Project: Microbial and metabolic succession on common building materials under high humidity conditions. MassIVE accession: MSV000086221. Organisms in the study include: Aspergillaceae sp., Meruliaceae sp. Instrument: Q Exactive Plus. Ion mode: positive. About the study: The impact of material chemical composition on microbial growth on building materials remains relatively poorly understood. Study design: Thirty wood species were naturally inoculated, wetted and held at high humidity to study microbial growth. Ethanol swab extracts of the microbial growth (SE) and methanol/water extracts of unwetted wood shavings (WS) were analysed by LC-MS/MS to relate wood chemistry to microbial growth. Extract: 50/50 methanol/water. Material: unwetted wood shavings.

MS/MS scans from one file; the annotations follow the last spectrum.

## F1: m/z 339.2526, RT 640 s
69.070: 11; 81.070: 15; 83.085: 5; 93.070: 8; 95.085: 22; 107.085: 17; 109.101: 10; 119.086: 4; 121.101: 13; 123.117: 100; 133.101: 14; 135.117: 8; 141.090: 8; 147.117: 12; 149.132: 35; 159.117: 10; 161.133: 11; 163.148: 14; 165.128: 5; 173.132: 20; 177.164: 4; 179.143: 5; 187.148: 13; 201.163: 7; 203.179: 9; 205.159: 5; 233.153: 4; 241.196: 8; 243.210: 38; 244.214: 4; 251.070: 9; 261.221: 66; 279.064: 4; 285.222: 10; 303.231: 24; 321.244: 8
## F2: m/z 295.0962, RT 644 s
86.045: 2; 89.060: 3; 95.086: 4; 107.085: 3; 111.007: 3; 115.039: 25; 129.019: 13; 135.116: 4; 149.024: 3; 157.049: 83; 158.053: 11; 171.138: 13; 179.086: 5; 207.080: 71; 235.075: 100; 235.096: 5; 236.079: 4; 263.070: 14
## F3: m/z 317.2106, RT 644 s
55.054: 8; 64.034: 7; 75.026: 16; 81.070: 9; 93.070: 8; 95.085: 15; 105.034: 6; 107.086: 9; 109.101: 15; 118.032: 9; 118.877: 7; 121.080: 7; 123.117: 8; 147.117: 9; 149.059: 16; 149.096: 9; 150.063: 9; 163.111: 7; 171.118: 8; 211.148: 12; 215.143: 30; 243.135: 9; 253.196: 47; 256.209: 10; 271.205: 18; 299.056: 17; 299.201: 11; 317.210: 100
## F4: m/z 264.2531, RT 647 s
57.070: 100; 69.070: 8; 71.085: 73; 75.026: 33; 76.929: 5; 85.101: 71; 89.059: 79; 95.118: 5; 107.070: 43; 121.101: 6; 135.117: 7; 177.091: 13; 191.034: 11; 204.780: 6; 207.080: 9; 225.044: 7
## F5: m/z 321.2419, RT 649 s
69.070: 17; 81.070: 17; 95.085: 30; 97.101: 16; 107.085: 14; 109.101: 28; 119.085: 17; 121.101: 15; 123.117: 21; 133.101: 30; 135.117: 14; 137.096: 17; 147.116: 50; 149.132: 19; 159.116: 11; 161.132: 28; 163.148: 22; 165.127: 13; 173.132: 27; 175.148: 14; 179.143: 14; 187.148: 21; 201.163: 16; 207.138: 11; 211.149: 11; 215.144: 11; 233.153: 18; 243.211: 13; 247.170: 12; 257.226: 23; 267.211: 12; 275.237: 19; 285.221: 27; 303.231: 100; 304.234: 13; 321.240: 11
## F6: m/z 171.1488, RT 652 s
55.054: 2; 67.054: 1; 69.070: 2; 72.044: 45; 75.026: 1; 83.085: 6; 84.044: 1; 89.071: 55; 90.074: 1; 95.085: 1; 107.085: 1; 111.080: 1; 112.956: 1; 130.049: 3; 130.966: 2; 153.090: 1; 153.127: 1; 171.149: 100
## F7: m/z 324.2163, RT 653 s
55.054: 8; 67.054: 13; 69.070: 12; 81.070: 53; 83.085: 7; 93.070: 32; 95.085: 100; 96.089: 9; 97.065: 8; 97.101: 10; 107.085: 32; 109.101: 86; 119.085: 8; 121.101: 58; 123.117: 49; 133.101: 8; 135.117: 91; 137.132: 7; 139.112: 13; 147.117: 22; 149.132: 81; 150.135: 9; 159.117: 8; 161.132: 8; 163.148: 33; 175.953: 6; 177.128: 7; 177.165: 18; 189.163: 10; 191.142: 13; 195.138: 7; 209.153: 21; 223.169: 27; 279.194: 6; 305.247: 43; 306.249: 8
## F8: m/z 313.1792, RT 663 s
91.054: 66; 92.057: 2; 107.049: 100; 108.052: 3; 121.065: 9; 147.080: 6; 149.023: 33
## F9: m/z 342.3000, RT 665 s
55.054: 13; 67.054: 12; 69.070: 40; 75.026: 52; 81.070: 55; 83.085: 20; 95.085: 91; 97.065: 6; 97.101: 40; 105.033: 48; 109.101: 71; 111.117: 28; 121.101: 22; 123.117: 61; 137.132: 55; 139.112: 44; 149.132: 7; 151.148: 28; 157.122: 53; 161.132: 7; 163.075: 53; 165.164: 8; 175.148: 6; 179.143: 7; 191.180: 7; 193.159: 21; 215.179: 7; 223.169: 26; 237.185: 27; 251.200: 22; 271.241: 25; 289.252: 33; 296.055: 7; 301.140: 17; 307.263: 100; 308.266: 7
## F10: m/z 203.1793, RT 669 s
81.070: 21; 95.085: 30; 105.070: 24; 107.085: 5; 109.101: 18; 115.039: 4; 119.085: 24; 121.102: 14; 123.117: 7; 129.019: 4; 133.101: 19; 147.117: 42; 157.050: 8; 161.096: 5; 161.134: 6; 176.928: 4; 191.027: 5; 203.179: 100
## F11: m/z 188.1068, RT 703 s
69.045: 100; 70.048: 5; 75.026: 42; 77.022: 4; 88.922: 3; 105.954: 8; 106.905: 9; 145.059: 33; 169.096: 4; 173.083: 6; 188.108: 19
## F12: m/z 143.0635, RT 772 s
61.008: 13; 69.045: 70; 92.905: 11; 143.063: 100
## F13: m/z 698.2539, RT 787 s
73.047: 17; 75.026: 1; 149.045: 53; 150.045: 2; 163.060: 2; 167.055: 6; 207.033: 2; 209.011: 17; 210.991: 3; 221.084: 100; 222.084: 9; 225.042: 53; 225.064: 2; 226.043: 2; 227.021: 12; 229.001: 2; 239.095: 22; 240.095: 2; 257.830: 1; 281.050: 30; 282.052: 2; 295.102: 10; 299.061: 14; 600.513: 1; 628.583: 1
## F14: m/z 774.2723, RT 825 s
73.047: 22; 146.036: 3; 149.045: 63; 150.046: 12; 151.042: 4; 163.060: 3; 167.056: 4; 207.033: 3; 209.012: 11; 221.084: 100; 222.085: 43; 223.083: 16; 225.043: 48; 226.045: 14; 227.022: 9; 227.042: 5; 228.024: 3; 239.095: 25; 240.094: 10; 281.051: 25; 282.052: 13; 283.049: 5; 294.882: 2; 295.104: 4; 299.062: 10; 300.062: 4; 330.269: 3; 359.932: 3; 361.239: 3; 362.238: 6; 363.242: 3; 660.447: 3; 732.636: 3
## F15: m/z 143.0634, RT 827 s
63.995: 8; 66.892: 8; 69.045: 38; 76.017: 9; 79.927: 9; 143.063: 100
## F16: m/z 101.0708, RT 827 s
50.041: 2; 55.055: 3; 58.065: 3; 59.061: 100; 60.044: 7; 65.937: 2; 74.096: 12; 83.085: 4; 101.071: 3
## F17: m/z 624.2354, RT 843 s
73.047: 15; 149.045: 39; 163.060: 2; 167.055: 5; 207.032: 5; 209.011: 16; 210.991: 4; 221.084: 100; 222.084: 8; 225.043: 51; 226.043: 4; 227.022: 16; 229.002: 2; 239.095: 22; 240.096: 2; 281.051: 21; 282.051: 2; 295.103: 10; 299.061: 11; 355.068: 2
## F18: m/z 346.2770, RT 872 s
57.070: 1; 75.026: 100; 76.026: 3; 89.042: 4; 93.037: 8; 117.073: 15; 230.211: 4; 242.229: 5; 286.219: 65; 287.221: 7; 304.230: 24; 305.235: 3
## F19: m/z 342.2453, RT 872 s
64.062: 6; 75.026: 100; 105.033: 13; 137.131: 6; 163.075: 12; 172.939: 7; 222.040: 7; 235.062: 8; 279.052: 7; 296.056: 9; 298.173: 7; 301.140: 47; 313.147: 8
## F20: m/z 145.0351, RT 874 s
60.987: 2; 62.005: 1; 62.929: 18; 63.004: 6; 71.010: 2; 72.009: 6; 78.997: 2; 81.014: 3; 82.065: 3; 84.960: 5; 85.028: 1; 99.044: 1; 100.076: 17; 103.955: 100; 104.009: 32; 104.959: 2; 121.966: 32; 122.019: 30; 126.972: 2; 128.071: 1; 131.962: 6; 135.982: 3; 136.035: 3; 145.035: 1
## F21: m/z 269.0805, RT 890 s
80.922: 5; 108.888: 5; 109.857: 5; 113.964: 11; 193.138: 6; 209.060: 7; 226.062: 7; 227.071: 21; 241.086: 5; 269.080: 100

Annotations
F1 (339.2526): Likely formula C20H34O4 ([M+H]+, ion C20H35O4+).
F2 (295.0962): Likely formula C18H14O4 ([M+H]+, ion C18H15O4+).
Candidates for C18H14O4 [M+H]+, with the chance of each: 0.17 methyl 2-(1,3-dioxo-2-phenylinden-2-yl)acetate, COC(=O)CC1(c2ccccc2)C(=O)c2ccccc2C1=O | 0.83 not listed
F3 (317.2106): The ion is C20H29O3+.
F4 (264.2531): Likely formula C14H30O3 ([M+NH4]+, ion C14H34NO3+). Likely class: Organooxygen compounds.
Candidates for C14H30O3 [M+NH4]+, with the chance of each: 0.13 2-(2-decoxyethoxy)ethanol, CCCCCCCCCCOCCOCCO | 0.10 2-[2-(7-methylnonoxy)ethoxy]ethanol, CCC(C)CCCCCCOCCOCCO | 0.05 2-[2-(8-methylnonoxy)ethoxy]ethanol, CC(C)CCCCCCCOCCOCCO | 0.03 2-[2-(3-methylnonoxy)ethoxy]ethanol, CCCCCCC(C)CCOCCOCCO | 0.03 CC(C)CCCC(C)CCOCCOCCO (in silico) | 0.66 not listed
F5 (321.2419): Likely formula C20H32O3 ([M+H]+, ion C20H33O3+). Likely class: Prenol lipids.
F6 (171.1488): Likely formula C9H18N2O ([M+H]+, ion C9H19N2O+).
F7 (324.2163): The ion is C18H30NO4+.
F8 (313.1792): Tentative composition C20H25O3+.
F9 (342.3000): Likely formula C20H36O3 ([M+NH4]+, ion C20H40NO3+).
F10 (203.1793): The ion is C15H23+.
F11 (188.1068): No annotation.
F12 (143.0635): Likely formula C6H10N2S ([M+H]+, ion C6H11N2S+).
F13 (698.2539): Unassigned.
F14 (774.2723): No confident match or formula.
F15 (143.0634): Likely formula C6H10N2S ([M+H]+, ion C6H11N2S+).
F16 (101.0708): Likely formula C4H8N2O ([M+H]+, ion C4H9N2O+). Likely class: Carboxylic acids and derivatives.
Candidates for C4H8N2O [M+H]+, with the chance of each: 0.20 CC(=O)N(C)C=N (in silico) | 0.80 not listed
F17 (624.2354): Unknown.
F18 (346.2770): C19H40NO2S+ fits the precursor and fragments; [M+H]+ of C19H39NO2S. Structure not assigned.
F19 (342.2453): No annotation.
F20 (145.0351): Not annotated.
F21 (269.0805): The ion is C16H13O4+.
